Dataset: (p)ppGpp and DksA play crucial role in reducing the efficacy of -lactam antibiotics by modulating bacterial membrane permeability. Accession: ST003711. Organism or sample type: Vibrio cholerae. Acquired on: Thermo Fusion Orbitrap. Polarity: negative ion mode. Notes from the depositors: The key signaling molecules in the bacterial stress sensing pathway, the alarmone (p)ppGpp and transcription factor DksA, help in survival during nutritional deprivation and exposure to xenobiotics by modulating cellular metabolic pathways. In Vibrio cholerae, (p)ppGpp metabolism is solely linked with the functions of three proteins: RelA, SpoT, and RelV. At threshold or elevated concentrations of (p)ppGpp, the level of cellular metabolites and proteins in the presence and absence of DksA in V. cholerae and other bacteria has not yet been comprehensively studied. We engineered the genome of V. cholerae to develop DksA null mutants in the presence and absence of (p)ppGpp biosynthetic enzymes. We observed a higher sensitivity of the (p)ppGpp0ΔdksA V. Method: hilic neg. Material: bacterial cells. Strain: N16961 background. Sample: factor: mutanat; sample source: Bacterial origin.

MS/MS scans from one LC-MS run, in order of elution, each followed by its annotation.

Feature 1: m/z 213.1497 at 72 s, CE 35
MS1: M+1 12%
# high, > 50 %
59.0135 [C2H3O2-]
# mid, 10–50 %
61.9879, 213.1491 [C12H21O3- (precursor)]
# low, ≤ 10 %
50.9303, 57.0341 [C3H5O-], 71.0497 [C4H7O-], 82.9027, 93.0340 [C6H5O-], 105.1428, 108.9359, 111.8958, 129.0553 [C6H9O3-], 141.1281 [C9H17O-], 169.1591 [C11H21O-]
Assignment: The ion is C12H21O3-. (p = 0.91)

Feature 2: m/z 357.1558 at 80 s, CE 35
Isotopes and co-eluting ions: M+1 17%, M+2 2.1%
# high, > 50 %
59.0135 [C2H3O2-], 163.0607 [C6H11O5-], 297.1340 [C15H21O6-]
# mid, 10–50 %
71.0136 [C3H3O2-], 73.0291 [C3H5O2-], 85.0291 [C4H5O2-], 101.0240 [C4H5O3-], 108.9014
# low, ≤ 10 %
57.0882, 83.9861, 97.0290 [C5H5O2-], 113.0239 [C5H5O3-], 115.0395 [C5H7O3-], 118.0027, 134.0468, 135.0501, 161.0453 [C6H9O5-]
Assignment: The ion is C17H25O8-. (p = 1.00)

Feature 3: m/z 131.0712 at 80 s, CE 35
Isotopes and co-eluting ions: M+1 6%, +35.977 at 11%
# high, > 50 %
59.0133 [C2H3O2-], 85.0654 [C5H9O-], 131.0708 [C6H11O3- (precursor)]
# mid, 10–50 %
55.9152, 122.9796
Assignment: The ion is C6H11O3-. (p = 1.00)

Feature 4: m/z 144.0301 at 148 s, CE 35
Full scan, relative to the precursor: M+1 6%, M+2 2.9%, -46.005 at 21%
# high, > 50 %
100.0036 [C3H2NO3-]
# mid, 10–50 %
61.9879, 72.0087 [C2H2NO2-]
# low, ≤ 10 %
69.9582, 90.9155, 116.0181, 126.9418, 144.0298 [C5H6NO4- (precursor)]
Assignment: The ion is C5H6NO4-. (p = 0.94)

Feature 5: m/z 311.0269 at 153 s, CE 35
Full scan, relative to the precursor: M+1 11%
# high, > 50 %
111.0196 [C4H3N2O2-]
# mid, 10–50 %
89.0241, 155.0094 [C5H3N2O4-], 274.0928, 275.0964
# low, ≤ 10 %
134.0468, 183.0118
Assignment: The ion is C10H7N4O8-. (p = 0.92)

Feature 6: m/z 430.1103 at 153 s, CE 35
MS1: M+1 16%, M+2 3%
# high, > 50 %
111.0196 [C4H3N2O2-]
# mid, 10–50 %
155.0094 [C5H3N2O4-]
# low, ≤ 10 %
110.8986
Assignment: C16H20N3O11- fits the precursor and fragments; [M-H]- of C16H21N3O11. Structure not assigned.

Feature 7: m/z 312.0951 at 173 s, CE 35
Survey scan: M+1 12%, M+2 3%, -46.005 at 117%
# high, > 50 %
134.0468 [C5H4N5-]
# low, ≤ 10 %
89.0239 [C3H5O3-], 116.0714 [C5H10NO2-], 179.0207, 183.0117, 193.0366, 266.0889, 268.2029, 274.0928, 274.1401
Assignment: The ion is C11H14N5O6-. (p = 1.00)

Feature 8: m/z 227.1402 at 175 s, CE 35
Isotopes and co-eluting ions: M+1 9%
# high, > 50 %
114.0557 [C5H8NO2-], 227.1396 [C11H19N2O3- (precursor)]
# mid, 10–50 %
59.0134 [C2H3O2-], 82.0659 [C5H8N-], 130.0870 [C6H12NO2-], 183.1499 [C10H19N2O-]
# low, ≤ 10 %
56.0022, 84.9636, 193.0934, 222.9187
Assignment: Likely formula C11H20N2O3 ([M-H]-, ion C11H19N2O3-). Class: Carboxylic acids and derivatives. (p = 0.96).
Structure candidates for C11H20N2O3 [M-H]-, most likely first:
  Leucylproline, CC(C)CC(N)C(=O)N1CCCC1C(=O)O, p=0.30
  H-Ile-Pro-OH, CCC(C)C(N)C(=O)N1CCCC1C(=O)O, p=0.18
  something else, p=0.52

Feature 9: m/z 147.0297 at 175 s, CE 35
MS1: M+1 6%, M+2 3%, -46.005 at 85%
# high, > 50 %
59.0135 [C2H3O2-], 75.0085 [C2H3O3-]
# mid, 10–50 %
74.0242
# low, ≤ 10 %
50.9634, 53.8988, 55.9495, 62.8902, 63.9110, 85.0484, 86.0525, 87.0081 [C3H3O3-]
Assignment: The ion is C5H7O5-. (p = 1.00)

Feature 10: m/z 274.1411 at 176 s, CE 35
# high, > 50 %
89.0241 [C3H5O3-]
# mid, 10–50 %
74.0243 [C2H4NO2-], 88.0398 [C3H6NO2-], 143.1186 [C7H15N2O-]
# low, ≤ 10 %
58.9228, 69.0338 [C4H5O-], 71.0133 [C3H3O2-], 87.0081 [C3H3O3-], 100.0398 [C4H6NO2-], 200.1399 [C9H18N3O2-], 202.0720 [C8H12NO5-], 212.9023, 214.9337, 244.1299 [C10H18N3O4-], 264.2596, 271.9203, 274.1401 [C11H20N3O5- (precursor)]
Assignment: Likely formula C11H21N3O5 ([M-H]-, ion C11H20N3O5-). (p = 0.98)

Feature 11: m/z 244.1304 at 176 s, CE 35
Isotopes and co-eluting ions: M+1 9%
# high, > 50 %
59.0135 [C2H3O2-]
# mid, 10–50 %
60.0167
# low, ≤ 10 %
74.0243 [C2H4NO2-], 94.9243, 98.0242, 108.9016, 129.1028 [C6H13N2O-], 130.0868 [C6H12NO2-], 144.9502, 166.9834, 179.1988, 184.8395
Assignment: The ion is C10H18N3O4-. (p = 0.99)

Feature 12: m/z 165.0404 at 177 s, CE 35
# high, > 50 %
75.0084 [C2H3O3-]
# mid, 10–50 %
59.0136 [C2H3O2-], 78.9586, 91.0395 [C3H7O3-], 101.0241 [C4H5O3-], 121.0289, 149.9934, 150.0019, 165.0399 [C5H9O6- (precursor)]
# low, ≤ 10 %
99.0081 [C4H3O3-], 135.1094, 147.0288 [C5H7O5-], 147.8687, 151.1367
Assignment: The ion is C5H9O6-. (p = 0.99)

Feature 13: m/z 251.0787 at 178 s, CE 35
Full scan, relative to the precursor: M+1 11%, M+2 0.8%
# high, > 50 %
135.0308 [C5H3N4O-]
# mid, 10–50 %
87.0084 [C3H3O3-], 185.0563 [C7H9N2O4-], 215.0670, 251.0780 [C10H11N4O4- (precursor)]
# low, ≤ 10 %
59.0134, 82.0293, 92.0250 [C4H2N3-], 108.0197 [C4H2N3O-], 118.0404, 141.0664 [C6H9N2O2-], 153.0664 [C7H9N2O2-], 161.0465 [C7H5N4O-], 177.0398
Assignment: The ion is C10H11N4O4-. (p = 1.00)

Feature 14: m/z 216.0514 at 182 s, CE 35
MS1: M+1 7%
# high, > 50 %
86.0244 [C3H4NO2-]
# mid, 10–50 %
131.0822, 172.0608 [C7H10NO4-]
# low, ≤ 10 %
59.0134 [C2H3O2-], 74.1077, 84.0448 [C4H6NO-], 128.0712 [C6H10NO2-]
Assignment: Likely formula C8H11NO6 ([M-H]-, ion C8H10NO6-). Class: Carboxylic acids and derivatives. (p = 0.98).
Structure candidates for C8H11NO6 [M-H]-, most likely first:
  2-(2-oxopropanoylamino)pentanedioic acid, CC(=O)C(=O)NC(CCC(=O)O)C(=O)O, p=0.34
  O=C(O)CCCNC(=O)C(=O)CC(=O)O (in silico), p=0.13
  something else, p=0.53

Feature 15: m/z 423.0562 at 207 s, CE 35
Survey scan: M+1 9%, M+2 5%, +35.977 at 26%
# high, > 50 %
117.0189 [C4H5O4-], 135.0308 [C5H3N4O-], 267.0733
# mid, 10–50 %
73.0291 [C3H5O2-]
# low, ≤ 10 %
111.0193 [C4H3N2O2-], 153.8264, 158.8791, 200.8774, 325.0321
Assignment: Level 4: C12H17N4O11P | [M-H]-.

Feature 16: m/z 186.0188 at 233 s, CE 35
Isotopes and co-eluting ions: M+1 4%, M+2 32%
# high, > 50 %
133.0153, 150.0418 [C5H4N5O-]
# mid, 10–50 %
78.0393, 105.0515, 110.8986, 138.1026
Assignment: The ion is C5H5ClN5O-. (p = 0.98).
Structure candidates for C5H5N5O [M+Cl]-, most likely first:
  guanine, Nc1nc(O)c2[nH]cnc2n1, p=0.35
  something else, p=0.65

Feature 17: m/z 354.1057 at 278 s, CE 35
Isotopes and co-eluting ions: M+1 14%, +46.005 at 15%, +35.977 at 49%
# high, > 50 %
204.0523 [C8H6N5O2-]
# mid, 10–50 %
150.0420 [C5H4N5O-], 176.0575 [C7H6N5O-], 282.0838 [C10H12N5O5-], 336.0946 [C13H14N5O6-]
# low, ≤ 10 %
53.0642, 68.9611, 105.9793, 133.0148, 149.8335, 149.9728, 149.9964, 150.0042, 150.0115, 150.0480, 229.8986, 290.7729
Assignment: Likely formula C13H17N5O7 ([M-H]-, ion C13H16N5O7-). Class: Purine nucleosides. (p = 0.95).
Structure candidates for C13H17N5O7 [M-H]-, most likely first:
  CC1(O)Nc2nc3c(ncn3C3OC(CO)C(O)C3O)c(=O)n2C1O, p=0.12
  CC(=O)C(O)Nc1nc2c(ncn2C2OC(CO)C(O)C2O)c(=O)[nH]1 (in silico), p=0.06
  CC1(O)C(O)Nc2nc3c(ncn3C3OC(CO)C(O)C3O)c(=O)n21, p=0.03
  something else, p=0.79

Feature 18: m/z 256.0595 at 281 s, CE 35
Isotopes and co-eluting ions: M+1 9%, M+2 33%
# high, > 50 %
59.0135 [C2H3O2-], 100.0401 [C4H6NO2-], 101.0241 [C4H5O3-], 108.9016, 119.0347 [C4H7O4-], 219.8452
# mid, 10–50 %
71.0133 [C3H3O2-], 89.0238 [C3H5O3-], 102.9141, 134.9795, 138.0794, 149.9618, 218.0913, 256.0592 [C8H15ClNO6- (precursor)]
# low, ≤ 10 %
83.0132 [C4H3O2-], 218.0793
Assignment: Likely formula C8H15NO6 ([M+Cl]-, ion C8H15ClNO6-). Class: Organooxygen compounds. (p = 0.97).
Structure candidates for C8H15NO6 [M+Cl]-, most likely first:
  N-acetylglucosamine, CC(=O)NC1C(O)OC(CO)C(O)C1O, p=0.30
  N-Acetyl-D-Mannosamine, CC(=O)NC(C=O)C(O)C(O)C(O)CO, p=0.09
  something else, p=0.61
